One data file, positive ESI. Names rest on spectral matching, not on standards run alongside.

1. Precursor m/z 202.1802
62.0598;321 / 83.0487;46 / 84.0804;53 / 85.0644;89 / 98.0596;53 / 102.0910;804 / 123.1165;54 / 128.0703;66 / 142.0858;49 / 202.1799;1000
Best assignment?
[M+H]+ of C11H23NO2. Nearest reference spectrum 4-Hydroxy-1-(2-hydroxyethyl)-2,2,6,6-tetramethylpiperidine, CC1(C)CC(O)CC(C)(C)N1CCO; the fit is partial, so an isomer is as likely. RT 61 s.
Peaks:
62.0598 C2H8NO+ (C9H16O lost)
84.0804 C5H10N+ (C6H14O2 lost)
85.0644 C5H9O+ (C6H15NO lost)
102.0910 C5H12NO+ (C6H12O lost)
123.1165 C9H15+ (C2H9NO2 lost)
202.1799 C11H24NO2+ (precursor)

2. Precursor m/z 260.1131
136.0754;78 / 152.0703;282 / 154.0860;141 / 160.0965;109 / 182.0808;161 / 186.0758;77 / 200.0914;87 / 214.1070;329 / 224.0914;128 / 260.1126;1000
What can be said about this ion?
C11H18NO6+; most likely C11H17NO6 as [M+H]+. No structure assigned. Class: Carboxylic acids and derivatives. Estimated probability 0.97. RT 51 s.
Peaks:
136.0754 C8H10NO+ (C3H8O5 lost)
152.0703 C8H10NO2+ (C3H8O4 lost)
154.0860 C8H12NO2+ (C3H6O4 lost)
160.0965 C7H14NO3+ (C4H4O3 lost)
182.0808 C9H12NO3+ (C2H6O3 lost)
186.0758 C8H12NO4+ (C3H6O2 lost)
200.0914 C9H14NO4+ (C2H4O2 lost)
214.1070 C10H16NO4+ (CH2O2 lost)
224.0914 C11H14NO4+ (2 H2O lost)
260.1126 C11H18NO6+ (precursor)

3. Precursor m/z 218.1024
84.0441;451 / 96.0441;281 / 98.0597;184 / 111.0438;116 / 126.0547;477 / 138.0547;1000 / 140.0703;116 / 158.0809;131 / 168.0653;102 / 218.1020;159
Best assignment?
Composition C9H16NO5+; not identified further. Estimated probability 1.00. RT 58 s.
Peaks:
84.0441 C4H6NO+ (C5H10O4 lost)
96.0441 C5H6NO+ (C4H10O4 lost)
98.0597 C5H8NO+ (C4H8O4 lost)
111.0438 C6H7O2+ (C3H9NO3 lost)
126.0547 C6H8NO2+ (C3H8O3 lost)
138.0547 C7H8NO2+ (C2H8O3 lost)
140.0703 C7H10NO2+ (C2H6O3 lost)
158.0809 C7H12NO3+ (C2H4O2 lost)
168.0653 C8H10NO3+ (CH6O2 lost)
218.1020 C9H16NO5+ (precursor)

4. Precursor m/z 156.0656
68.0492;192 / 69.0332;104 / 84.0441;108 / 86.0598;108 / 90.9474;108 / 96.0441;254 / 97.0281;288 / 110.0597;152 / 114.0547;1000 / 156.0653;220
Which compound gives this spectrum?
Composition C7H10NO3+; not identified further. Estimated probability 0.99. RT 52 s.
Peaks:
68.0492 C4H6N+ (C3H4O3 lost)
69.0332 C4H5O+ (C3H5NO2 lost)
84.0441 C4H6NO+ (C3H4O2 lost)
86.0598 C4H8NO+ (C3H2O2 lost)
96.0441 C5H6NO+ (C2H4O2 lost)
97.0281 C5H5O2+ (C2H5NO lost)
110.0597 C6H8NO+ (CH2O2 lost)
114.0547 C5H8NO2+ (C2H2O lost)
156.0653 C7H10NO3+ (precursor)

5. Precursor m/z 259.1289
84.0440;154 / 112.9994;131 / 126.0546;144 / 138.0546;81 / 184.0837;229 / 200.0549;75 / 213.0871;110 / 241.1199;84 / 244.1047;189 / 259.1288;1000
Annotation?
C11H19N2O5+; most likely C11H18N2O5 as [M+H]+. No structure assigned. Class: Carboxylic acids and derivatives. Estimated probability 0.93. RT 51 s.
Peaks:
84.0440 C4H6NO+ (C7H13NO4 lost)
126.0546 C6H8NO2+ (C5H11NO3 lost)
138.0546 C7H8NO2+ (C4H11NO3 lost)
184.0837 C8H12N2O3+•
200.0549 C8H10NO5+ (C3H9N lost)
213.0871 C9H13N2O4+ (C2H6O lost)
244.1047 C10H16N2O5+•
259.1288 C11H19N2O5+ (precursor)

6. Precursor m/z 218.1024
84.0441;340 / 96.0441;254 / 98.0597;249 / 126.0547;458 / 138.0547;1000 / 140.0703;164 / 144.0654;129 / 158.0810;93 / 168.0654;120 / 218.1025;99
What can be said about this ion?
Composition C9H16NO5+; not identified further. Possibly formed in the source. Estimated probability 1.00. RT 52 s.
Peaks:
84.0441 C4H6NO+ (C5H10O4 lost)
96.0441 C5H6NO+ (C4H10O4 lost)
98.0597 C5H8NO+ (C4H8O4 lost)
126.0547 C6H8NO2+ (C3H8O3 lost)
138.0547 C7H8NO2+ (C2H8O3 lost)
140.0703 C7H10NO2+ (C2H6O3 lost)
144.0654 C6H10NO3+ (C3H6O2 lost)
158.0810 C7H12NO3+ (C2H4O2 lost)
168.0654 C8H10NO3+ (CH6O2 lost)
218.1025 C9H16NO5+ (precursor)

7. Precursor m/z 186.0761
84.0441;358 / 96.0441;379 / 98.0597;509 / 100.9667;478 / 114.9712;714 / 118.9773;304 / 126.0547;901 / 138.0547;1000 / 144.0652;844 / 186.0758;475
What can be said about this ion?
Composition C8H12NO4+; not identified further. Estimated probability 1.00. RT 53 s.
Peaks:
84.0441 C4H6NO+ (C4H6O3 lost)
96.0441 C5H6NO+ (C3H6O3 lost)
98.0597 C5H8NO+ (C3H4O3 lost)
126.0547 C6H8NO2+ (C2H4O2 lost)
138.0547 C7H8NO2+ (CH4O2 lost)
144.0652 C6H10NO3+ (C2H2O lost)
186.0758 C8H12NO4+ (precursor)

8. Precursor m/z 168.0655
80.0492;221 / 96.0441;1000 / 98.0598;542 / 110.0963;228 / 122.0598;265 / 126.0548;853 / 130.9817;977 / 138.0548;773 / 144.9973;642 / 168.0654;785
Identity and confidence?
Composition C8H10NO3+; not identified further. Possibly formed in the source. Estimated probability 1.00. RT 48 s.
Peaks:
80.0492 C5H6N+ (C3H4O3 lost)
96.0441 C5H6NO+ (C3H4O2 lost)
98.0598 C5H8NO+ (C3H2O2 lost)
122.0598 C7H8NO+ (CH2O2 lost)
126.0548 C6H8NO2+ (C2H2O lost)
138.0548 C7H8NO2+ (CH2O lost)
168.0654 C8H10NO3+ (precursor)

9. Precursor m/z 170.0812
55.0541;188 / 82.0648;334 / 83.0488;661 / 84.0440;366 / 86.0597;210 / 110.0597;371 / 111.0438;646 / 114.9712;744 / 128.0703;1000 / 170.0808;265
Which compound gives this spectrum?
Composition C8H12NO3+; not identified further. Estimated probability 1.00. RT 54 s.
Peaks:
55.0541 C4H7+ (C4H5NO3 lost)
82.0648 C5H8N+ (C3H4O3 lost)
83.0488 C5H7O+ (C3H5NO2 lost)
84.0440 C4H6NO+ (C4H6O2 lost)
86.0597 C4H8NO+ (C4H4O2 lost)
110.0597 C6H8NO+ (C2H4O2 lost)
111.0438 C6H7O2+ (C2H5NO lost)
128.0703 C6H10NO2+ (C2H2O lost)
170.0808 C8H12NO3+ (precursor)

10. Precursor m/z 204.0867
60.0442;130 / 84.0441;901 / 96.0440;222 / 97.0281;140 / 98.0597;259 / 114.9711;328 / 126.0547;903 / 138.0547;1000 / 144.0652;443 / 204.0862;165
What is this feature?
Level 2: N-acetylglucosamine | C8H15NO6 | [M+H-H2O]+ | CC(O)=NC1C(O)OC(CO)C(O)C1O Ambiguous: N-Acetyl-D-Mannosamine (CC(=O)NC(C=O)C(O)C(O)C(O)CO) fits too. RT 54 s.
Peaks:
60.0442 C2H6NO+ (C6H8O4 lost)
84.0441 C4H6NO+ (C4H8O4 lost)
96.0440 C5H6NO+ (C3H8O4 lost)
97.0281 C5H5O2+ (C3H9NO3 lost)
98.0597 C5H8NO+ (C3H6O4 lost)
126.0547 C6H8NO2+ (C2H6O3 lost)
138.0547 C7H8NO2+ (CH6O3 lost)
144.0652 C6H10NO3+ (C2H4O2 lost)
204.0862 C8H14NO5+ (precursor)

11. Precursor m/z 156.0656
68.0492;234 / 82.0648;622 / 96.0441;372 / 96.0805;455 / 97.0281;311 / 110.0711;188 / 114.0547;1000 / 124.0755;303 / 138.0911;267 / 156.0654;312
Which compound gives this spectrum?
Composition C7H10NO3+; not identified further. Estimated probability 0.98. RT 59 s.
Peaks:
68.0492 C4H6N+ (C3H4O3 lost)
82.0648 C5H8N+ (C2H2O3 lost)
96.0441 C5H6NO+ (C2H4O2 lost)
97.0281 C5H5O2+ (C2H5NO lost)
114.0547 C5H8NO2+ (C2H2O lost)
156.0654 C7H10NO3+ (precursor)

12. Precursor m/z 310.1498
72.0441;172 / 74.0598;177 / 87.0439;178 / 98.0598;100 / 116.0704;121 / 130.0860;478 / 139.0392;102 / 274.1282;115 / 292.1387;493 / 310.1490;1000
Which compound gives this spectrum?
Composition C12H24NO8+; not identified further. Estimated probability 0.99. RT 56 s.
Peaks:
72.0441 C3H6NO+
74.0598 C3H8NO+
87.0439 C4H7O2+
98.0598 C5H8NO+
116.0704 C5H10NO2+ (C7H14O6 lost)
130.0860 C6H12NO2+ (C6H12O6 lost)
139.0392 C7H7O3+ (C5H17NO5 lost)
274.1282 C12H20NO6+ (2 H2O lost)
292.1387 C12H22NO7+ (H2O lost)
310.1490 C12H24NO8+ (precursor)

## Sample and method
Instrument: Orbitrap Fusion Lumos
Method: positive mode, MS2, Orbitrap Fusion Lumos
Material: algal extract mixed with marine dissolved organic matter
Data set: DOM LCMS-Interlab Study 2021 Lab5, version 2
